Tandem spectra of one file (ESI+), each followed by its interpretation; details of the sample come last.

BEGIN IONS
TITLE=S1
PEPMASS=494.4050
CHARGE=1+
57.070 34 C4H9+
71.086 29 C5H11+
73.029 69 C3H5O2+
73.065 4 C4H9O+
85.101 21 C6H13+
89.060 100
133.086 64
161.080 4 C7H13O4+
177.113 6
189.222 4
211.089 5
236.244 4
239.149 60 C10H23O6+
310.308 5
340.758 4
426.140 5
449.385 17 C25H53O6+ (loss of CH3NO)
END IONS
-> C26H56NO7+; most likely C26H52O7 as [M+NH4]+. No structure assigned. Class: Carboxylic acids and derivatives. (p = 0.91). RT = 5.9 min.
Ranked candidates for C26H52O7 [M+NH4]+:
CCCCCCCCCCCCCCCOCCOCCOCCOCCOCCOC=O (in silico), p=0.09
CCCCCCCCCCCCCCCC(=O)OCCOCCOCCOCCOCCO, p=0.05
something else, p=0.86

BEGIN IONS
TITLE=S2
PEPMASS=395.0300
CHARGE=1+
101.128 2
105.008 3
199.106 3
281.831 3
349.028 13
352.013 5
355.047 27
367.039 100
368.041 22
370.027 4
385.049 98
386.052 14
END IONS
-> Not annotated. RT = 3.1 min

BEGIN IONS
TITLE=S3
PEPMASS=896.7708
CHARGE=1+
55.055 22 C4H7+
67.055 72 C5H7+
69.070 41 C5H9+
79.054 38 C6H7+
81.070 100 C6H9+
83.086 36 C6H11+
93.070 54 C7H9+
95.086 95 C7H11+
97.101 19 C7H13+
107.086 37 C8H11+
109.101 45 C8H13+
121.101 49 C9H13+
123.117 19 C9H15+
135.117 34 C10H15+
261.221 20 C18H29O+
597.488 21 C39H65O4+
599.503 25 C39H67O4+
601.520 26 C39H69O4+
END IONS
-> Lipid: TG 54:6 (C57H98O6, [M+NH4]+). Sum composition; the individual chains are not resolved. RT = 6.3 min

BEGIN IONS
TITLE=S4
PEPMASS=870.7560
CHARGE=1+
57.070 27 C4H9+
67.055 67 C5H7+
71.086 34 C5H11+
79.055 23 C6H7+
81.070 100 C6H9+
83.086 28 C6H11+
85.101 20 C6H13+
93.070 39 C7H9+
95.086 91 C7H11+
107.086 34 C8H11+
109.101 45 C8H13+
121.101 36 C9H13+
123.117 26 C9H15+
135.117 32 C10H15+
261.221 28 C18H29O+
573.490 31 C37H65O4+
575.505 47 C37H67O4+
597.488 41 C39H65O4+
END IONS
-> [M+NH4]+ of TG 52:5, C55H96O6 (rule-based lipid annotation). RT = 6.3 min

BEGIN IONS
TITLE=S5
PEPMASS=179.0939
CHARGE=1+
54.034 16 C3H4N+
59.050 45 C3H7O+
73.029 17
88.022 21
95.060 22 C5H7N2+ (loss of C3H4N2O)
98.060 21 C5H8NO+ (loss of C3H3N3)
103.075 24
121.076 31 C7H9N2+ (loss of CH2N2O)
126.066 89 C5H8N3O+ (loss of C3H3N)
135.092 18
136.087 16 C7H10N3+ (loss of HNCO)
137.071 32 C7H9N2O+ (loss of CH2N2)
138.067 34 C6H8N3O+ (loss of C2H3N)
138.102 30
152.082 21 C7H10N3O+ (loss of HCN)
162.103 16
163.087 18
179.093 100 C8H11N4O+ (precursor)
END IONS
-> Ion formula C8H11N4O+; adduct and structure open. (p = 0.94). RT = 5.9 min

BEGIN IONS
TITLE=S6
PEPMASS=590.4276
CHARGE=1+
57.070 12 C4H9+
71.086 27 C5H11+
85.102 18 C6H13+
87.044 12 C4H7O2+
89.060 100
121.065 20 C8H9O+
133.086 46
147.080 10 C10H11O+
149.097 3
165.092 15 C10H13O2+
177.112 14
191.108 2
209.118 3
247.206 16 C17H27O+
291.231 24 C19H31O2+
397.695 2
447.258 3
573.878 2
END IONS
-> C31H60NO9+; most likely C31H56O9 as [M+NH4]+. No structure assigned. Class: Phenol ethers. (p = 0.98). RT = 5.4 min.
Ranked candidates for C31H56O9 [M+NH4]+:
CCCCCCCCCc1ccc(OCCOCCOCCOCCOCCOCCOCCOCCO)cc1, p=0.42
CCCCCCC(C)(C)c1ccc(OCCOCCOCCOCCOCCOCCOCCOCCO)cc1, p=0.07
CCC(C)CCC(CC)c1ccc(OCCOCCOCCOCCOCCOCCOCCOCCO)cc1, p=0.03
something else, p=0.48

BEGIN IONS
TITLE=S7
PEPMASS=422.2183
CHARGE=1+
57.034 9 C3H5O+
80.913 4
90.977 4
103.039 69 C4H7O3+
135.081 100 C9H11O+
136.084 5
138.986 4
173.096 24 C12H13O+
209.117 95 C12H17O3+
210.121 9
219.100 5
226.179 4
237.112 60 C13H17O4+
238.116 4
283.765 4
292.879 4
326.184 4
338.971 4
END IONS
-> C22H32NO7+; most likely C22H28O7 as [M+NH4]+. No structure assigned. Class: Benzene and substituted derivatives. (p = 0.97). RT = 3.9 min.
Ranked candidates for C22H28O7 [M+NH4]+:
CC(C)(c1ccc(OCC(O)CO)cc1)c1ccc(OCC(O)COC=O)cc1 (in silico), p=0.19
CC(C)(c1ccc(OCC(O)CO)cc1)c1ccc(OCC(CO)OC=O)cc1 (in silico), p=0.03
something else, p=0.78

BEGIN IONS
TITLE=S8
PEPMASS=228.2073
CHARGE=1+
57.070 3
72.081 100 C4H10N+
73.085 4
84.960 3
90.977 4
156.139 56 C9H18NO+ (loss of C3H8N2)
157.142 7
159.008 2
163.941 5
183.149 61 C10H19N2O+ (loss of C2H7N)
184.153 8
END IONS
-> Ion formula C12H26N3O+; adduct and structure open. (p = 0.92). RT = 2.9 min

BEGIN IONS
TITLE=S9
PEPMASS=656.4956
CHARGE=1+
57.070 17 C4H9+
59.050 2
71.086 23 C5H11+
73.029 100 C3H5O2+
85.101 16 C6H13+
87.044 8 C4H7O2+
89.060 51 C4H9O2+
90.063 3
117.055 3
117.091 8 C6H13O2+
133.086 32 C6H13O3+
168.843 2
172.857 2
177.112 7 C8H17O4+
205.107 8 C9H17O5+
END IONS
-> C33H70NO11+; most likely C33H66O11 as [M+NH4]+. No structure assigned. (p = 0.93). RT = 5.8 min.
Ranked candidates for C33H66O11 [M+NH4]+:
CCCCCCCCCCCCCOCCOCCOCCOCCOCCOCCOCCOCCOCCC(=O)OC, p=0.05
CCCCCCCCCCCCCOCCOCCOCCOCCOCCOCCOCCOCCOCCOC(C)=O, p=0.05
CCCCCCCCCCOCCOCCOCCOCCOCCOCCOCCOCCOCCC(=O)OC(C)(C)C, p=0.03
something else, p=0.87

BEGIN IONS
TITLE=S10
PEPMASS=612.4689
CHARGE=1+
57.070 31 C4H9+
71.086 33 C5H11+
73.029 100 C3H5O2+
73.065 6 C4H9O+
85.101 26 C6H13+
87.044 7 C4H7O2+
89.060 84 C4H9O2+
91.058 4
133.086 41 C6H13O3+
177.112 20 C8H17O4+
239.096 4
282.279 13 C18H36NO+
283.282 15
299.305 4
300.308 5
310.309 6 C20H40NO+
311.314 17
566.572 6
END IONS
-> C31H66NO10+; most likely C31H62O10 as [M+NH4]+. No structure assigned. (p = 0.94). RT = 5.8 min

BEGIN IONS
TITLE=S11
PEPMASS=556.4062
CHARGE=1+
51.951 4
57.034 3
59.050 100 C3H7O+
74.896 3
89.060 4
90.977 4
115.076 28 C6H11O2+
117.091 37 C6H13O2+
175.134 4 C9H19O3+
355.872 4
469.036 5
511.784 5
END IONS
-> C27H58NO10+; most likely C27H54O10 as [M+NH4]+. No structure assigned. Class: Organooxygen compounds. (p = 0.94). RT = 4.4 min.
Ranked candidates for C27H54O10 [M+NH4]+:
CC(O)COC(C)COC(C)COC(C)COC(C)COC(C)COC(C)COC(C)COCC1CO1 (in silico), p=0.11
CC(CO)OCC(C)OCC(C)OCC(C)OCC(C)OCC(C)OCC(C)OCC(C)OCC1CO1 (in silico), p=0.03
something else, p=0.86

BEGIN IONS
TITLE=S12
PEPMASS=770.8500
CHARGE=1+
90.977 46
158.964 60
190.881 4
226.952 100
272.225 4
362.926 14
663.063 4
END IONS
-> Not annotated. RT = 7.6 min

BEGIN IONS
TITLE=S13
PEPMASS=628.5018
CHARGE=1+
57.071 19 C4H9+
59.050 3
71.086 17 C5H11+
73.029 20 C3H5O2+
73.065 5 C4H9O+
77.984 4
83.086 6 C6H11+
85.101 20 C6H13+
87.044 5 C4H7O2+
89.060 100 C4H9O2+
117.091 16 C6H13O2+
133.086 58 C6H13O3+
177.113 8 C8H17O4+
404.049 4
415.254 6 C18H39O10+
447.346 6
478.751 5
579.039 5
END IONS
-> C32H70NO10+; most likely C32H66O10 as [M+NH4]+. No structure assigned. Class: Organooxygen compounds. (p = 0.95). RT = 5.7 min.
Ranked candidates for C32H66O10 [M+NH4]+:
CCCCCCCCCCCCCCOCCOCCOCCOCCOCCOCCOCCOCCOCCO, p=0.50
something else, p=0.50

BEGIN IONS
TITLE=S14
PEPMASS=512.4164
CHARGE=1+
57.070 22 C4H9+
59.050 32
71.086 24 C5H11+
73.065 6 C4H9O+
85.101 19 C6H13+
87.044 4 C4H7O2+
89.060 100 C4H9O2+
90.063 5
97.101 2 C7H13+
117.091 14 C6H13O2+
133.086 56 C6H13O3+
134.090 2
177.113 16 C8H17O4+
221.139 2 C10H21O5+
257.247 4 C16H33O2+
327.200 12 C14H31O8+
447.349 2
495.387 8 C26H55O8+ (loss of NH3)
END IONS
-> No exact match. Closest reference: Polidocanol, CCCCCCCCCCCCOCCOCCOCCOCCOCCOCCOCCOCCOCCO ([M+NH4]+ 600.4681), shifted by -88.0524 (-C4H8O2). (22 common, 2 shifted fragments) That gives C26H54O8 ([M+NH4]+). The link is tentative. RT = 5.5 min

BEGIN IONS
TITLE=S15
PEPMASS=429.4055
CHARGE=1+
57.070 9 C4H9+
69.070 11 C5H9+
71.086 8 C5H11+
81.070 5 C6H9+
83.086 11 C6H11+
95.086 14 C7H11+
97.101 16 C7H13+
99.092 5 C5H11N2+
100.076 11 C5H10NO+
109.101 5 C8H13+
111.117 9 C8H15+
121.101 5 C9H13+
135.117 5 C10H15+
149.133 4 C11H17+
303.305 12 C22H39+
321.317 11 C22H41O+
338.342 100 C22H44NO+ (loss of C3H9NO2)
339.345 19
END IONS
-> Ion formula C25H53N2O3+; adduct and structure open. (p = 0.97). RT = 5.8 min

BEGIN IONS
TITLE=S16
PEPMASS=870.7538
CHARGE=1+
57.070 37 C4H9+
67.055 81 C5H7+
69.070 25 C5H9+
71.086 39 C5H11+
79.054 37 C6H7+
81.070 94 C6H9+
83.086 37 C6H11+
85.101 24 C6H13+
93.070 49 C7H9+
95.086 100 C7H11+
107.086 26 C8H11+
109.101 50 C8H13+
121.101 39 C9H13+
123.117 32 C9H15+
261.222 29 C18H29O+
573.488 43 C37H65O4+
575.503 64 C37H67O4+
597.488 47 C39H65O4+
END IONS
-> Level 3: TG 52:5 | C55H96O6 | [M+NH4]+. Only the total of carbons and double bonds is known. RT = 5.9 min

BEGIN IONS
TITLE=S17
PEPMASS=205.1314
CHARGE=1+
84.960 2
139.982 2
178.120 67 C9H17NNaO+ (loss of HCN)
179.124 7
196.130 2
205.131 100 C10H18N2NaO+ (precursor)
END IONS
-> Ion formula C10H18N2NaO+; adduct and structure open. (p = 0.94). RT = 2.9 min

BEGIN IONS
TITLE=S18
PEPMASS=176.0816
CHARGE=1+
59.050 6 C3H7O+
118.006 9
133.076 11 C8H9N2+ (loss of HNCO)
134.071 24 C7H8N3+ (loss of C2H2O)
135.033 13
135.056 4 C7H7N2O+ (loss of C2H3N)
135.066 8
135.091 9
136.051 4 C6H6N3O+ (loss of C3H4)
136.087 11
136.100 3
148.086 9 C8H10N3+ (loss of CO)
149.071 3 C8H9N2O+ (loss of HCN)
149.108 4
151.940 7
153.937 8
158.071 12 C9H8N3+ (loss of H2O)
176.082 100 C9H10N3O+ (precursor)
END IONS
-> Ion formula C9H10N3O+; adduct and structure open. (p = 0.92). RT = 6.6 min

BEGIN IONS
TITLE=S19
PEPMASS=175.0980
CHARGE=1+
60.045 5
87.044 12
93.045 6 C5H5N2+ (loss of C4H6N2)
103.050 6
107.060 6 C6H7N2+ (loss of C3H4N2)
107.966 5
115.050 5
133.076 22 C8H9N2+ (loss of CH2N2)
134.071 37 C7H8N3+ (loss of C2H3N)
135.067 6 C6H7N4+ (loss of C3H4)
135.078 5
135.092 6 C8H11N2+ (loss of CN2)
136.099 7
147.091 5
148.086 15 C8H10N3+ (loss of HCN)
158.071 24 C9H8N3+ (loss of NH3)
159.066 5 C8H7N4+ (loss of CH4)
175.098 100 C9H11N4+ (precursor)
END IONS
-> Ion formula C9H11N4+; adduct and structure open. (p = 1.00). RT = 6.7 min

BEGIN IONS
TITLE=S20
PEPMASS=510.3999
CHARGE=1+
57.070 38 C4H9+
71.086 37 C5H11+
73.029 75 C3H5O2+
85.101 27 C6H13+
87.044 5 C4H7O2+
89.060 100 C4H9O2+
90.063 3
133.086 67 C6H13O3+
177.112 18 C8H17O4+
205.107 6 C9H17O5+
283.175 37 C12H27O7+
284.178 5
465.379 10 C25H53O7+ (loss of CH3NO)
510.402 7 C26H56NO8+ (precursor)
END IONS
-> C26H56NO8+; most likely C26H52O8 as [M+NH4]+. No structure assigned. Class: Carboxylic acids and derivatives. (p = 0.97). RT = 5.6 min.
Ranked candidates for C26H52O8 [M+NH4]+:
CCCCCCCCCCCCCOCCOCCOCCOCCOCCOCCOC=O (in silico), p=0.05
CCCCCCCCCCCCCC(=O)OCCOCCOCCOCCOCCOCCO, p=0.05
something else, p=0.90

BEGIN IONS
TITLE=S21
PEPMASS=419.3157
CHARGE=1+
57.070 39 C4H9+
71.086 100 C5H11+
84.960 7
85.101 46 C6H13+
90.977 8
97.062 5
149.023 78 C8H5O3+
150.026 7
192.911 25
214.918 7
220.905 9
232.928 43
248.900 28
250.938 36
266.910 25
286.983 7
END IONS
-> C26H43O4+; most likely C26H42O4 as [M+H]+. No structure assigned. Class: Benzene and substituted derivatives. (p = 0.99). RT = 8.0 min.
Ranked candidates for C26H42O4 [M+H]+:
Diisononyl phthalate, CC(C)CCCCCCOC(=O)c1ccccc1C(=O)OCCCCCCC(C)C, p=0.30
Bis(3,5,5-trimethylhexyl) phthalate, CC(CCOC(=O)c1ccccc1C(=O)OCCC(C)CC(C)(C)C)CC(C)(C)C, p=0.07
something else, p=0.63

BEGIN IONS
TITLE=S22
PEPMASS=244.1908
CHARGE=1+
69.070 4
81.070 11 C6H9+
83.086 5 C6H11+
95.086 9 C7H11+
97.065 3
97.101 3
107.086 4 C8H11+
111.080 3
163.148 18 C12H19+ (loss of CH7NO3)
173.133 3
180.175 24 C12H22N+ (loss of CH2O2 + H2O)
180.984 4
181.160 3
197.012 5
198.184 3
208.170 10 C13H22NO+ (loss of 2 H2O)
226.180 100 C13H24NO2+ (loss of H2O)
227.184 12
END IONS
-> C13H26NO3+; most likely C13H25NO3 as [M+H]+. No structure assigned. Class: Fatty Acyls. (p = 0.96). RT = 3.7 min.
Ranked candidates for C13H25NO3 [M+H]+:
13-amino-13-oxotridecanoic acid, NC(=O)CCCCCCCCCCCC(=O)O (in silico), p=0.21
something else, p=0.79

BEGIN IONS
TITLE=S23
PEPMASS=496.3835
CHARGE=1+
57.070 30 C4H9+
64.978 3
71.086 31 C5H11+
73.029 64 C3H5O2+
73.065 3
85.101 24 C6H13+
87.044 3
89.060 100 C4H9O2+
99.117 5 C7H15+
101.071 3
133.086 40 C6H13O3+
177.113 10 C8H17O4+
205.109 3
219.898 2
283.177 18 C12H27O7+
451.363 11 C24H51O7+ (loss of CH3NO)
473.767 2
496.384 4 C25H54NO8+ (precursor)
END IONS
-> C25H54NO8+; most likely C25H50O8 as [M+NH4]+. No structure assigned. Class: Carboxylic acids and derivatives. (p = 0.93). RT = 5.6 min.
Ranked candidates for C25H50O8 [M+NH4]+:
CCCCCCCCCCCCOCCOCCOCCOCCOCCOCCOC=O (in silico), p=0.18
something else, p=0.82

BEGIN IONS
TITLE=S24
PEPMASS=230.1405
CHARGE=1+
58.066 19 C3H8N+
62.061 2
84.960 2
111.044 4
124.087 3 C6H10N3+
129.055 2
146.069 2
147.065 2
148.087 23 C8H10N3+ (loss of C4H6N2)
149.072 3
171.102 2
185.025 2
189.114 13 C10H13N4+ (loss of C2H3N)
190.098 4
213.114 3 C12H13N4+ (loss of NH3)
230.141 100 C12H16N5+ (precursor)
END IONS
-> Ion formula C12H16N5+; adduct and structure open. Class: Diazines. (p = 1.00). RT = 4.8 min

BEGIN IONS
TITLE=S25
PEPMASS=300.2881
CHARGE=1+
57.070 16 C4H9+
69.070 14 C5H9+
71.086 7 C5H11+
81.070 8 C6H9+
83.086 13 C6H11+
89.060 8
95.086 17 C7H11+
97.101 6 C7H13+
109.101 7 C8H13+
121.101 5 C9H13+
123.116 4 C9H15+
133.086 5
135.117 13 C10H15+
162.998 8
254.285 7
282.279 100 C18H36NO+ (loss of H2O)
283.283 28
300.289 61 C18H38NO2+ (precursor)
END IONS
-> [M+H]+ of C18H37NO2. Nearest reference: SPB 18:1;O2; the fit is partial. Compound class: sphingoid base. RT = 5.2 min

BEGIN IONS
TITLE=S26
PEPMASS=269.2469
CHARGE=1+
57.070 11 C4H9+
69.070 63 C5H9+
81.070 17 C6H9+
83.086 34 C6H11+
90.977 22
95.086 30 C7H11+
107.086 19 C8H11+
109.101 100 C8H13+
111.117 19 C8H15+
121.101 18 C9H13+
123.117 57 C9H15+
127.112 20 C8H15O+
133.983 20
135.117 21 C10H15+
137.133 30 C10H17+
149.132 20
151.148 17 C11H19+
191.180 23 C14H23+ (loss of C3H10O2)
END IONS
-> C17H33O2+; most likely C17H32O2 as [M+H]+. No structure assigned. (p = 0.85). RT = 5.3 min.
Ranked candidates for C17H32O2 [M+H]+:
CC(O)CC1C(C)(O)CCC2C(C)(C)CCCC21C, p=0.16
something else, p=0.84

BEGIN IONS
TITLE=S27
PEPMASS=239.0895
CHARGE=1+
59.050 19 C3H7O+
69.070 5 C5H9+
81.070 7 C6H9+
84.960 8
87.044 4 C4H7O2+
89.060 18 C4H9O2+
90.977 14
95.086 13 C7H11+
105.034 19 C7H5O+
107.967 4
119.085 5 C9H11+
133.086 8 C6H13O3+
163.076 20 C10H11O2+ (loss of H5NaO3)
174.992 6
193.003 6
195.123 5
216.915 4
239.089 100 C10H16NaO5+ (precursor)
END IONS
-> Ion formula C10H16NaO5+; adduct and structure open. This ion alone may not settle the call. (p = 0.95). RT = 4.2 min

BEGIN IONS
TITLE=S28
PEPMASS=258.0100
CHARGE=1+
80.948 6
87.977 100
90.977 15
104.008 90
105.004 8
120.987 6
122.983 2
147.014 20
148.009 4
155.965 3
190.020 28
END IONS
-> No confident match or formula. RT = 7.0 min

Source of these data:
Mass spectrometer: Q Exactive
Sample: run type: blank
Study: ONR RatStudy
Keywords: Sleep Deprivation
Repository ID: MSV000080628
